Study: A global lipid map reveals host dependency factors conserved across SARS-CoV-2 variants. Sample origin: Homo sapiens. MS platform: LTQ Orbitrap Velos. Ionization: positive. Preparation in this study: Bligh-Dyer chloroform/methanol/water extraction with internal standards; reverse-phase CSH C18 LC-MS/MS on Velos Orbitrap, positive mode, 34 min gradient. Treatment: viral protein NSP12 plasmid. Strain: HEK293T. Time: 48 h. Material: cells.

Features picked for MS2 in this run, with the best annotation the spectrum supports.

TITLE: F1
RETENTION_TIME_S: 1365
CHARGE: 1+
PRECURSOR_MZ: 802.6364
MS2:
759.540   100
184.074   82 <C5H15NO4P+>
661.636   11
679.709   7
386.285   5 <C21H41NO3P+>
412.302   3
519.355   2
537.461   2
639.631   2
511.158   2
784.797   1
493.450   1
760.557   1
Interpretation: phosphatidylcholine; PC 37:1; C45H88NO8P; [M+H]+.

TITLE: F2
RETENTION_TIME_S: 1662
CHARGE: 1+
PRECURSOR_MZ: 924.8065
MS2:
907.779   100 <C59H103O6+ (loss of NH3)>
625.521   41
577.555   39
651.544   33
603.547   25
313.234   7
906.866   7
924.817   6 <C59H106NO6+ precursor>
889.729   5
339.282   3
653.544   2
369.263   2
295.134   2
866.846   2
Interpretation: Ion formula C59H106NO6+; adduct and structure open. Estimated probability 1.00.

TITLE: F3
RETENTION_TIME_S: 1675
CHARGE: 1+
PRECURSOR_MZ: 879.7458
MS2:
879.747   100 <C55H100NaO6+ precursor>
597.489   12 <C37H66NaO4+>
575.507   10 <C37H67O4+>
623.505   8 <C39H68NaO4+>
577.523   6 <C37H69O4+>
601.523   6 <C39H69O4+>
599.505   6 <C37H68NaO4+>
625.521   3 <C39H70NaO4+>
603.539   3 <C39H71O4+>
265.254   1 <C18H33O+>
95.088   1
598.495   1
576.510   1
239.239   1 <C16H31O+>
Interpretation: Ion C55H100NaO6+, likely [M+Na]+ of C55H100O6; structure open. Likely class: Glycerolipids. Estimated probability 0.98.

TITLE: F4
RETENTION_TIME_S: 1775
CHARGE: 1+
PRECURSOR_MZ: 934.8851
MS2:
661.605   100 <C42H79NO4+•>
633.596   65
635.568   53
577.512   39 <C36H67NO4+•>
605.543   38 <C38H71NO4+•>
551.506   29 <C35H67O4+>
579.528   23
607.549   19
917.937   13
549.485   11
689.643   10
663.581   8
523.571   4
917.194   2
Interpretation: Ion formula C59H116NO6+; adduct and structure open. Likely class: Glycerolipids. Estimated probability 0.99.
